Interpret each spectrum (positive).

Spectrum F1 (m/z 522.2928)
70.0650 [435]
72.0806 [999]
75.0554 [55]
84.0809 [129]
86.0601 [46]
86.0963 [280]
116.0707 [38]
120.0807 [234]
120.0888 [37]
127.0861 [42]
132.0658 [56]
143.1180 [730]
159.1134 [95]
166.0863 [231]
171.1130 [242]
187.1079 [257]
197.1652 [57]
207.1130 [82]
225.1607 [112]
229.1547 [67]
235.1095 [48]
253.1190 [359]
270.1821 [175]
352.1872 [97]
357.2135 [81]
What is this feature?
Ion C25H40N5O7+, likely [M+H]+ of C25H39N5O7; structure open. Confidence 0.99. Eluted at 4.7 min.
Peak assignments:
  70.0650 C4H8N+
  72.0806 C4H10N+
  75.0554 C2H7N2O+
  84.0809 C5H10N+
  86.0601 C4H8NO+
  86.0963 C5H12N+
  120.0807 C8H10N+
  127.0861 C6H11N2O+
  132.0658 C5H10NO3+
  143.1180 C7H15N2O+
  159.1134 C7H15N2O2+
  166.0863 C9H12NO2+
  171.1130 C8H15N2O2+
  187.1079 C8H15N2O3+
  197.1652 C11H21N2O+
  207.1130 C11H15N2O2+
  225.1607 C12H21N2O2+
  229.1547 C11H21N2O3+
  253.1190 C12H17N2O4+
  270.1821 C13H24N3O3+
  352.1872 C17H26N3O5+
  357.2135 C16H29N4O5+
Possible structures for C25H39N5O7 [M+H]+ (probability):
  CC(C)CC(NC(=O)CN)C(=O)NC(C(=O)NC(CO)C(=O)NC(Cc1ccccc1)C(=O)O)C(C)C (in silico) (12%)
  none of these (88%)

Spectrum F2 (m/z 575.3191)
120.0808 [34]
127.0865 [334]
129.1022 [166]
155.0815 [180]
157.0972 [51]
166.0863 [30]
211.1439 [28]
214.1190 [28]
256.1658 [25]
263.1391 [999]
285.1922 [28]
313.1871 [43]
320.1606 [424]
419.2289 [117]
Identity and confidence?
Ion C28H43N6O7+, likely [M+H]+ of C28H42N6O7; structure open. Confidence 0.99. Eluted at 4.7 min.
Peak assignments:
  127.0865 C6H11N2O+
  129.1022 C6H13N2O+
  155.0815 C7H11N2O2+
  157.0972 C7H13N2O2+
  263.1391 C14H19N2O3+
  313.1871 C14H25N4O4+
  320.1606 C16H22N3O4+
  419.2289 C21H31N4O5+
Possible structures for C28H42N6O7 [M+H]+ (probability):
  CC(C)C(NC(=O)CN)C(=O)NC(C(=O)NCC(=O)N1CCCC1C(=O)NC(Cc1ccccc1)C(=O)O)C(C)C (in silico) (13%)
  CC(C)C(N)C(=O)NCC(=O)NC(C(=O)NCC(=O)N1CCCC1C(=O)NC(Cc1ccccc1)C(=O)O)C(C)C (in silico) (4%)
  none of these (83%)

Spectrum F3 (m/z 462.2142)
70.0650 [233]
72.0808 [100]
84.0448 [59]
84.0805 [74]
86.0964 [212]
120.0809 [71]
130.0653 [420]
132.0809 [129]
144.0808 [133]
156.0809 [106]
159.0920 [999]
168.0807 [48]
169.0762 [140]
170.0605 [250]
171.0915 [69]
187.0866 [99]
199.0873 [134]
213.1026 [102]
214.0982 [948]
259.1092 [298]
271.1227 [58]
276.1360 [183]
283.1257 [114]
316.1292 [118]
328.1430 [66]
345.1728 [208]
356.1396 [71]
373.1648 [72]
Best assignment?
Ion C25H28N5O4+, likely [M+H]+ of C25H27N5O4; structure open. Confidence 1.00. Eluted at 4.7 min.
Peak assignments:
  70.0650 C4H8N+
  72.0808 C4H10N+
  84.0448 C4H6NO+
  84.0805 C5H10N+
  86.0964 C5H12N+
  120.0809 C8H10N+
  130.0653 C9H8N+
  132.0809 C9H10N+
  144.0808 C10H10N+
  156.0809 C11H10N+
  159.0920 C10H11N2+
  168.0807 C12H10N+
  169.0762 C11H9N2+
  170.0605 C11H8NO+
  171.0915 C11H11N2+
  187.0866 C11H11N2O+
  199.0873 C12H11N2O+
  213.1026 C13H13N2O+
  214.0982 C12H12N3O+
  271.1227 C19H15N2+
  316.1292 C16H18N3O4+
  345.1728 C23H23NO2+•
  356.1396 C22H18N3O2+
  373.1648 C22H21N4O2+ loss of C3H7NO2
Possible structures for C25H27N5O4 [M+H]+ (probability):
  CC(NC(=O)C(Cc1c[nH]c2ccccc12)NC(=O)C(N)Cc1c[nH]c2ccccc12)C(=O)O (50%)
  none of these (50%)

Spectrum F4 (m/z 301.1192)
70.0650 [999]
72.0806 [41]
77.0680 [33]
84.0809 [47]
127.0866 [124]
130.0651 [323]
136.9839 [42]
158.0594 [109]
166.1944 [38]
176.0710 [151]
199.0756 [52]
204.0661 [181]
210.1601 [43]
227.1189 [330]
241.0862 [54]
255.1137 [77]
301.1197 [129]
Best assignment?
Ion C16H17N2O4+, likely [M+H]+ of C16H16N2O4; structure open. Confidence 0.93. Eluted at 4.7 min.
Peak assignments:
  70.0650 C4H8N+
  72.0806 C4H10N+
  84.0809 C5H10N+
  127.0866 C6H11N2O+
  130.0651 C9H8N+
  158.0594 C10H8NO+
  176.0710 C10H10NO2+
  199.0756 C13H11O2+
  204.0661 C11H10NO3+ loss of C5H7NO
  227.1189 C14H15N2O+ loss of C2H2O3
  241.0862 C15H13O3+ loss of CH4N2O
  255.1137 C15H15N2O2+ loss of CH2O2
  301.1197 C16H17N2O4+ precursor

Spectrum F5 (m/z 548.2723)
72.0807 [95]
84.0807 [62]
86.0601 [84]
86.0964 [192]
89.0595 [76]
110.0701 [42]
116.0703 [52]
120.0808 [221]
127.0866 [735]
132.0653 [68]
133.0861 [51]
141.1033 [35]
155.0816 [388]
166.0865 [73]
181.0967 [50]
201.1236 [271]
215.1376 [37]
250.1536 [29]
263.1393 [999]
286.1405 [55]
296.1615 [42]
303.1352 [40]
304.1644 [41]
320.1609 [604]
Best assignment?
Ion C26H38N5O8+, likely [M+H]+ of C26H37N5O8; structure open. Confidence 0.95. Eluted at 4.7 min.
Peak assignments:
  72.0807 C4H10N+
  84.0807 C5H10N+
  86.0601 C4H8NO+
  86.0964 C5H12N+
  89.0595 C4H9O2+
  116.0703 C5H10NO2+
  120.0808 C8H10N+
  127.0866 C6H11N2O+
  132.0653 C5H10NO3+
  133.0861 C6H13O3+
  155.0816 C7H11N2O2+
  166.0865 C9H12NO2+
  181.0967 C9H13N2O2+
  201.1236 C9H17N2O3+
  263.1393 C14H19N2O3+
  286.1405 C12H20N3O5+
  296.1615 C14H22N3O4+
  303.1352 C16H19N2O4+
  304.1644 C16H22N3O3+
  320.1609 C16H22N3O4+

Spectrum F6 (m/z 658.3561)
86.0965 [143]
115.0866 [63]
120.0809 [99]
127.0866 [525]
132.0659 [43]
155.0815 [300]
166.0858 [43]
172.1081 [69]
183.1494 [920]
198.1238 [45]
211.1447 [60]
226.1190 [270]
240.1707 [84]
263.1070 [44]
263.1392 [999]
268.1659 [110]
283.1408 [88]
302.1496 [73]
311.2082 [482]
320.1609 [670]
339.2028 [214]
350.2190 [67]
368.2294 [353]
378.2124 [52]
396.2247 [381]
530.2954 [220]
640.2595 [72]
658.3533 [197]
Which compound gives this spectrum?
Ion C32H48N7O8+, likely [M+H]+ of C32H47N7O8; structure open. Confidence 0.99. Eluted at 4.7 min.
Peak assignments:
  86.0965 C5H12N+
  115.0866 C5H11N2O+
  120.0809 C8H10N+
  127.0866 C6H11N2O+
  132.0659 C5H10NO3+
  155.0815 C7H11N2O2+
  166.0858 C9H12NO2+
  172.1081 C7H14N3O2+
  183.1494 C10H19N2O+
  198.1238 C9H16N3O2+
  211.1447 C11H19N2O2+
  226.1190 C10H16N3O3+
  240.1707 C12H22N3O2+
  263.1070 C18H15O2+
  263.1392 C14H19N2O3+
  268.1659 C13H22N3O3+
  283.1408 C12H19N4O4+
  302.1496 C16H20N3O3+
  311.2082 C15H27N4O3+
  350.2190 C17H28N5O3+
  396.2247 C18H30N5O5+
  658.3533 C32H48N7O8+ precursor

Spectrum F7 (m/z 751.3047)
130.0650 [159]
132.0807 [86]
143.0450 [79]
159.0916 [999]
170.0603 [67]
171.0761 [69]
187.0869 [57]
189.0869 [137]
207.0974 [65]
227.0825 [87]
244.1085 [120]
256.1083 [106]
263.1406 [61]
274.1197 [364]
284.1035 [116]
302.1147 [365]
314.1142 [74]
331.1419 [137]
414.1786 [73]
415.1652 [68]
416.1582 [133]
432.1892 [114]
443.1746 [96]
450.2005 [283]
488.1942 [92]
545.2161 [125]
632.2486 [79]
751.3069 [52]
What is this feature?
Ion C35H43N8O11+, likely [M+H]+ of C35H42N8O11; structure open. Likely class: Polypeptides. Confidence 0.99. Eluted at 4.7 min.
Peak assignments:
  130.0650 C9H8N+
  132.0807 C9H10N+
  143.0450 C5H7N2O3+
  159.0916 C10H11N2+
  170.0603 C11H8NO+
  171.0761 C7H11N2O3+
  187.0869 C11H11N2O+
  189.0869 C7H13N2O4+
  207.0974 C7H15N2O5+
  227.0825 C13H11N2O2+
  244.1085 C13H14N3O2+
  256.1083 C14H14N3O2+
  284.1035 C15H14N3O3+
  331.1419 C17H15N8+
  415.1652 C25H23N2O4+
  443.1746 C13H27N6O11+
  751.3069 C35H43N8O11+ precursor

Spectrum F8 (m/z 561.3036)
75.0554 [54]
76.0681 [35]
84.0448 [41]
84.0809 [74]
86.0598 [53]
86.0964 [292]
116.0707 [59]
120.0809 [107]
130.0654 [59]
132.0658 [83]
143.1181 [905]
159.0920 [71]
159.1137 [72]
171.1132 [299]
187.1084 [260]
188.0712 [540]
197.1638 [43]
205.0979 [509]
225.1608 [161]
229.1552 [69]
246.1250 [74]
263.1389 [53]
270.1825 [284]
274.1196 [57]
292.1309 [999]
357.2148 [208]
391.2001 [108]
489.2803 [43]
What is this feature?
Ion C27H41N6O7+, likely [M+H]+ of C27H40N6O7; structure open. Confidence 1.00. Eluted at 4.8 min.
Peak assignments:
  75.0554 C2H7N2O+
  84.0448 C4H6NO+
  84.0809 C5H10N+
  86.0598 C4H8NO+
  86.0964 C5H12N+
  116.0707 C5H10NO2+
  120.0809 C8H10N+
  130.0654 C9H8N+
  132.0658 C5H10NO3+
  143.1181 C7H15N2O+
  159.0920 C10H11N2+
  159.1137 C7H15N2O2+
  171.1132 C8H15N2O2+
  187.1084 C8H15N2O3+
  188.0712 C11H10NO2+
  205.0979 C11H13N2O2+
  229.1552 C11H21N2O3+
  263.1389 C14H19N2O3+
  274.1196 C14H16N3O3+
  391.2001 C21H29NO6+•
  489.2803 C24H37N6O5+ loss of C3H4O2

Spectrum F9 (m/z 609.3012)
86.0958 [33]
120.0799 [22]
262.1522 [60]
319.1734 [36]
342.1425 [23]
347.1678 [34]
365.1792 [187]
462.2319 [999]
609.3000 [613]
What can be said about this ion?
Ion C29H42N6NaO7+, likely [M+Na]+ of C29H42N6O7; structure open. Confidence 0.99. Eluted at 4.8 min.
Peak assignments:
  262.1522 C12H21N3NaO2+
  462.2319 C20H33N5NaO6+
  609.3000 C29H42N6NaO7+ precursor
Possible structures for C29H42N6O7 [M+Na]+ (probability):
  CC(C)CC(NC(=O)C1CCCN1C(=O)CN)C(=O)NCC(=O)N1CCCC1C(=O)NC(Cc1ccccc1)C(=O)O (in silico) (5%)
  CCC(C)C(NC(=O)C1CCCN1C(=O)CN)C(=O)NCC(=O)N1CCCC1C(=O)NC(Cc1ccccc1)C(=O)O (in silico) (5%)
  none of these (90%)

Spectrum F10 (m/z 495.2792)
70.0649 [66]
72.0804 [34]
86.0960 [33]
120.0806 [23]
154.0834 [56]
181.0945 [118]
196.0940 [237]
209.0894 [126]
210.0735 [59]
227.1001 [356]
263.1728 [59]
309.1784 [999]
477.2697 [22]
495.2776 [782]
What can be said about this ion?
Ion C22H40N4NaO7+, likely [M+Na]+ of C22H40N4O7; structure open. Another ion of the same compound would help confirm this. Confidence 0.91. Eluted at 4.8 min.
Peak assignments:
  70.0649 C4H8N+
  154.0834 C6H13NNaO2+
  181.0945 C7H14N2NaO2+
  196.0940 C8H15NNaO3+
  209.0894 C8H14N2NaO3+
  210.0735 C8H13NNaO4+
  227.1001 C8H16N2NaO4+
  263.1728 C13H24N2NaO2+
  309.1784 C14H26N2NaO4+
  495.2776 C22H40N4NaO7+ precursor

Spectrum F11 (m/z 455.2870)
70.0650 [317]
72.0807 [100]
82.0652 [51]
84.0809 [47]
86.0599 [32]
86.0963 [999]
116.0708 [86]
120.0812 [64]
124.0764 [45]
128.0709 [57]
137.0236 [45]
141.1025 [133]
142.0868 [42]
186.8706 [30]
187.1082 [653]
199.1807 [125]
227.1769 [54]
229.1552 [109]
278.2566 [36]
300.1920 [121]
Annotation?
The ion is C22H39N4O6+. Another ion of the same compound would help confirm this. Confidence 0.95. Eluted at 4.8 min.
Peak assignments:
  70.0650 C4H8N+
  72.0807 C4H10N+
  82.0652 C5H8N+
  84.0809 C5H10N+
  86.0963 C5H12N+
  116.0708 C5H10NO2+
  120.0812 C8H10N+
  124.0764 C7H10NO+
  128.0709 C6H10NO2+
  137.0236 C7H5O3+
  141.1025 C7H13N2O+
  142.0868 C7H12NO2+
  187.1082 C8H15N2O3+
  199.1807 C11H23N2O+
  229.1552 C11H21N2O3+
  300.1920 C14H26N3O4+

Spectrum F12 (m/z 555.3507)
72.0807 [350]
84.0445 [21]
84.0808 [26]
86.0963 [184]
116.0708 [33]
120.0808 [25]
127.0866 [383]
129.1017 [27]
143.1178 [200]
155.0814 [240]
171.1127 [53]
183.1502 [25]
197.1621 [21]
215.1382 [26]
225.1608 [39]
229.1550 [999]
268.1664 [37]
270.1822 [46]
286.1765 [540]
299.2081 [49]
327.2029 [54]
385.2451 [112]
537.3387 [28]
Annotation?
Ion C26H47N6O7+, likely [M+H]+ of C26H46N6O7; structure open. Confidence 0.99. Eluted at 4.8 min.
Peak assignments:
  72.0807 C4H10N+
  86.0963 C5H12N+
  127.0866 C6H11N2O+
  143.1178 C7H15N2O+
  155.0814 C7H11N2O2+
  171.1127 C8H15N2O2+
  229.1550 C11H21N2O3+
  270.1822 C13H24N3O3+
  286.1765 C13H24N3O4+
  299.2081 C14H27N4O3+
  327.2029 C15H27N4O4+
  385.2451 C18H33N4O5+

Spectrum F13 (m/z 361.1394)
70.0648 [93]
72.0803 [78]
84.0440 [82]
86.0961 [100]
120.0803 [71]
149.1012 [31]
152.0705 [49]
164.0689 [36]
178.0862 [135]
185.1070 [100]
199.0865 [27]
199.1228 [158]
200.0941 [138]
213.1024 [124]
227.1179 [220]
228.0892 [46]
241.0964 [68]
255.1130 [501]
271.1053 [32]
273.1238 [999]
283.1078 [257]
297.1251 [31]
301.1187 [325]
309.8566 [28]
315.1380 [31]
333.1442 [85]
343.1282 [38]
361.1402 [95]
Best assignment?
Ion C18H21N2O6+, likely [M+H]+ of C18H20N2O6; structure open. Confidence 0.94. Eluted at 4.9 min.
Peak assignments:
  70.0648 C4H8N+
  72.0803 C4H10N+
  84.0440 C4H6NO+
  86.0961 C5H12N+
  120.0803 C8H10N+
  152.0705 C8H10NO2+
  178.0862 C10H12NO2+
  185.1070 C12H13N2+
  199.1228 C13H15N2+
  200.0941 C12H12N2O+•
  213.1024 C13H13N2O+
  227.1179 C14H15N2O+
  241.0964 C14H13N2O2+
  255.1130 C15H15N2O2+
  273.1238 C15H17N2O3+ loss of C3H4O3
  283.1078 C16H15N2O3+ loss of C2H6O3
  301.1187 C16H17N2O4+ loss of C2H4O2
  333.1442 C17H21N2O5+ loss of CO
  361.1402 C18H21N2O6+ precursor
Possible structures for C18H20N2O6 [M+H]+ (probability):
  CC1=C(CCC(=O)O)C(=Cc2[nH]c(C=O)c(C)c2CCC(=O)O)NC1=O (in silico) (9%)
  Cc1c(-c2[nH]c(C=O)c(CCC(=O)O)c2C)[nH]c(C=O)c1CCC(=O)O (in silico) (3%)
  Cc1c(C=O)[nH]c(-c2[nH]c(C=O)c(C)c2CCC(=O)O)c1CCC(=O)O (in silico) (3%)
  none of these (85%)

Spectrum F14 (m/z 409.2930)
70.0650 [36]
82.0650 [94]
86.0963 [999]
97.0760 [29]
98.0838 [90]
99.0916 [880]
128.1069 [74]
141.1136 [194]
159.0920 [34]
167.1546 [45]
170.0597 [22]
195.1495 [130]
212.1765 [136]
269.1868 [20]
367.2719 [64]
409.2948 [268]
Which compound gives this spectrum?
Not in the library, but it fragments like leupeptin (CC(=O)NC(CC(C)C)C(=O)NC(CC(C)C)C(=O)NC(C=O)CCCN=C(N)N) offset by -18.0106 = -H2O. That gives C20H37N6O3+. Probably water lost: an anhydro form, or an in-source dehydration ion of the same compound; the site is not known. The link is tentative. Eluted at 4.9 min.
Peak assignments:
  82.0650 C5H8N+
  86.0963 C5H12N+
  99.0916 C5H11N2+
  128.1069 C7H14NO+
  141.1136 C6H13N4+
  167.1546 C10H19N2+
  195.1495 C11H19N2O+
  212.1765 C11H22N3O+
  269.1868 C14H25N2O3+
  367.2719 C19H35N4O3+ loss of CH2N2
  409.2948 C20H37N6O3+ precursor

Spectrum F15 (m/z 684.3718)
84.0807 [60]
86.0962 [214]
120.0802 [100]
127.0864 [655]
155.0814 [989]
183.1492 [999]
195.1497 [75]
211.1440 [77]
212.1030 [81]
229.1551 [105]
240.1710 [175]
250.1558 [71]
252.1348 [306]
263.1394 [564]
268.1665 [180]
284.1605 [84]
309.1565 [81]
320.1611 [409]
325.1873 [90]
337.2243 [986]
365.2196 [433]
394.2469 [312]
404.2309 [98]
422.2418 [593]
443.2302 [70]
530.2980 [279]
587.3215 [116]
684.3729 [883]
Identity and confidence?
Ion C34H50N7O8+, likely [M+H]+ of C34H49N7O8; structure open. Likely class: Polypeptides. Confidence 0.98. Eluted at 4.9 min.
Peak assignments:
  84.0807 C5H10N+
  86.0962 C5H12N+
  120.0802 C8H10N+
  127.0864 C6H11N2O+
  155.0814 C7H11N2O2+
  183.1492 C10H19N2O+
  195.1497 C11H19N2O+
  211.1440 C11H19N2O2+
  212.1030 C9H14N3O3+
  229.1551 C11H21N2O3+
  240.1710 C12H22N3O2+
  250.1558 C13H20N3O2+
  252.1348 C12H18N3O3+
  263.1394 C14H19N2O3+
  268.1665 C13H22N3O3+
  284.1605 C13H22N3O4+
  309.1565 C14H21N4O4+
  325.1873 C15H25N4O4+
  337.2243 C17H29N4O3+
  530.2980 C27H40N5O6+
  684.3729 C34H50N7O8+ precursor
Possible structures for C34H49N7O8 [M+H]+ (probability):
  CC(C)CC(NC(=O)C1CCCN1C(=O)CNC(=O)C1CCCN1)C(=O)NCC(=O)N1CCCC1C(=O)NC(Cc1ccccc1)C(=O)O (in silico) (6%)
  CCC(C)C(NC(=O)C1CCCN1C(=O)CNC(=O)C1CCCN1)C(=O)NCC(=O)N1CCCC1C(=O)NC(Cc1ccccc1)C(=O)O (in silico) (6%)
  none of these (88%)

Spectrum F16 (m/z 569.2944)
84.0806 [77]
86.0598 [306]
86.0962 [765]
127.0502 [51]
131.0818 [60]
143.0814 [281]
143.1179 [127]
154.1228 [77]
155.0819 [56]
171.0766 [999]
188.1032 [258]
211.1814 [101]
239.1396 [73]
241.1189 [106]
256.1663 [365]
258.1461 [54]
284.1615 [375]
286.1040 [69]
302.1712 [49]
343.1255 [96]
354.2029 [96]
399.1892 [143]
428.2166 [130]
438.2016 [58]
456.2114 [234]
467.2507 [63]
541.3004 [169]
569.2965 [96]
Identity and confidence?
Ion C25H41N6O9+, likely [M+H]+ of C25H40N6O9; structure open. Confidence 0.99. Eluted at 4.9 min.
Peak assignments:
  84.0806 C5H10N+
  86.0598 C4H8NO+
  86.0962 C5H12N+
  127.0502 C5H7N2O2+
  131.0818 C5H11N2O2+
  143.0814 C6H11N2O2+
  143.1179 C7H15N2O+
  154.1228 C9H16NO+
  155.0819 C7H11N2O2+
  171.0766 C7H11N2O3+
  188.1032 C7H14N3O3+
  211.1814 C12H23N2O+
  239.1396 C12H19N2O3+
  256.1663 C12H22N3O3+
  286.1040 C11H16N3O6+
  302.1712 C13H24N3O5+
  343.1255 C13H19N4O7+
  354.2029 C17H28N3O5+
  399.1892 C19H29NO8+•
  428.2166 C23H30N3O5+
  438.2016 C24H28N3O5+
  467.2507 C22H35N4O7+
  541.3004 C24H41N6O8+ loss of CO
  569.2965 C25H41N6O9+ precursor

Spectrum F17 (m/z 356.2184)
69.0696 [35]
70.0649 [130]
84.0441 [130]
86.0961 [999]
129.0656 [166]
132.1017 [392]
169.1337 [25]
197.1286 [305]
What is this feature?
The ion is C17H30N3O5+. Confidence 1.00. Eluted at 4.9 min.
Peak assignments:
  70.0649 C4H8N+
  84.0441 C4H6NO+
  86.0961 C5H12N+
  129.0656 C5H9N2O2+
  132.1017 C6H14NO2+
  197.1286 C10H17N2O2+

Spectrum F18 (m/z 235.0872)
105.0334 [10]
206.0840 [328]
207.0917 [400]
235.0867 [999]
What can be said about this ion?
Ion C15H11N2O+, likely [M+H]+ of C15H10N2O; structure open. Confidence 0.99. Eluted at 4.9 min.
Peak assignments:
  206.0840 C14H10N2+•
  207.0917 C14H11N2+ loss of CO
  235.0867 C15H11N2O+ precursor

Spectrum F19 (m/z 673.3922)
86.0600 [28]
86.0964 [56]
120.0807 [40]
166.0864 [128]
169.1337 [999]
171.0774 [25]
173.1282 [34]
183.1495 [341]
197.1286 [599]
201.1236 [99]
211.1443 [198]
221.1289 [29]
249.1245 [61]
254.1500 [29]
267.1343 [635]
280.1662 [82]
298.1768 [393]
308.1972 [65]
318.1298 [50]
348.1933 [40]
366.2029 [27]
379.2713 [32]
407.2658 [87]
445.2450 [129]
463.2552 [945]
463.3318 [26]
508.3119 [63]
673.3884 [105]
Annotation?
Ion C34H53N6O8+, likely [M+H]+ of C34H52N6O8; structure open. Confidence 0.98. Eluted at 5.0 min.
Peak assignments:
  86.0964 C5H12N+
  166.0864 C9H12NO2+
  169.1337 C9H17N2O+
  183.1495 C10H19N2O+
  197.1286 C10H17N2O2+
  201.1236 C9H17N2O3+
  211.1443 C11H19N2O2+
  280.1662 C14H22N3O3+
  298.1768 C14H24N3O4+
  308.1972 C16H26N3O3+
  318.1298 C12H20N3O7+
  407.2658 C21H35N4O4+
  445.2450 C23H33N4O5+
  463.2552 C23H35N4O6+
  508.3119 C25H42N5O6+
  673.3884 C34H53N6O8+ precursor

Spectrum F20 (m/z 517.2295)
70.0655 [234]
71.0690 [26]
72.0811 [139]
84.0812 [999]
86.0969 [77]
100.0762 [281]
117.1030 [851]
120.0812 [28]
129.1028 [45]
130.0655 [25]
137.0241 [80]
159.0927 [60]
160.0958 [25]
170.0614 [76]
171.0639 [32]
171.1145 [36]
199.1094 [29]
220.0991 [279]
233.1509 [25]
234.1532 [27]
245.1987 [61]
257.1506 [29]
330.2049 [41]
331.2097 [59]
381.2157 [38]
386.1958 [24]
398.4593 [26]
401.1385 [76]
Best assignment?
Ion C25H33N4O8+, likely [M+H]+ of C25H32N4O8; structure open. Confidence 0.93. Eluted at 5.1 min.
Peak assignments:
  70.0655 C4H8N+
  72.0811 C4H10N+
  84.0812 C5H10N+
  86.0969 C5H12N+
  100.0762 C5H10NO+
  117.1030 C5H13N2O+
  129.1028 C6H13N2O+
  137.0241 C7H5O3+
  220.0991 C15H12N2+•
Possible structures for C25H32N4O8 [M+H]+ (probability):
  CC(=O)NCCCNC(=O)C(CCCCNC(=O)c1cccc(O)c1O)NC(=O)c1cccc(O)c1O (in silico) (5%)
  O=CNCCCCNC(=O)C(CCCCNC(=O)c1cccc(O)c1O)NC(=O)c1cccc(O)c1O (in silico) (5%)
  none of these (90%)

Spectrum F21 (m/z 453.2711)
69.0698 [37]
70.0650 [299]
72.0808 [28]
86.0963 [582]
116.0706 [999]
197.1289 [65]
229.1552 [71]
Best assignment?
The ion is C22H37N4O6+. Confidence 0.99. Eluted at 5.1 min.
Peak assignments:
  70.0650 C4H8N+
  86.0963 C5H12N+
  116.0706 C5H10NO2+
  197.1289 C10H17N2O2+
  229.1552 C11H21N2O3+

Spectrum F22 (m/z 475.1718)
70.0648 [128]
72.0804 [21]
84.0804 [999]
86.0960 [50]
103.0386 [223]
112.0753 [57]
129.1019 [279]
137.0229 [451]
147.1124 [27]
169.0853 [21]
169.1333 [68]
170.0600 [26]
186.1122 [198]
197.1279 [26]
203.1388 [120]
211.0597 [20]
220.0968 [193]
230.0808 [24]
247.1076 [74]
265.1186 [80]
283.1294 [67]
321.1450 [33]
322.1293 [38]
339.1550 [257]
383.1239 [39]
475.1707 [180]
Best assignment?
The ion is C23H27N2O9+. Another ion of the same compound would help confirm this. Confidence 0.93. Eluted at 5.1 min.
Peak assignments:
  70.0648 C4H8N+
  84.0804 C5H10N+
  86.0960 C5H12N+
  103.0386 C4H7O3+
  112.0753 C6H10NO+
  129.1019 C6H13N2O+
  137.0229 C7H5O3+
  169.1333 C9H17N2O+
  186.1122 C9H16NO3+
  203.1388 C9H19N2O3+
  220.0968 C12H14NO3+
  247.1076 C13H15N2O3+
  265.1186 C13H17N2O4+
  283.1294 C13H19N2O5+
  339.1550 C16H23N2O6+
  475.1707 C23H27N2O9+ precursor

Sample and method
Species: Burkholderia
Instrument: Orbitrap ID-X
Preparation in this study: Culture extracts made by butanol extraction, XAD resin adsorption or methanol pellet extraction; non-targeted LC-MS/MS on an Orbitrap ID-X.
Study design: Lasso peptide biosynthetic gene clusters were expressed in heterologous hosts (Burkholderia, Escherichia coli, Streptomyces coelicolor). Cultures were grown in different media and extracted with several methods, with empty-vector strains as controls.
Medium: 2S4G
Extract: methanol pellet extraction
Method: Orbitrap ID-X LC-MS/MS
Data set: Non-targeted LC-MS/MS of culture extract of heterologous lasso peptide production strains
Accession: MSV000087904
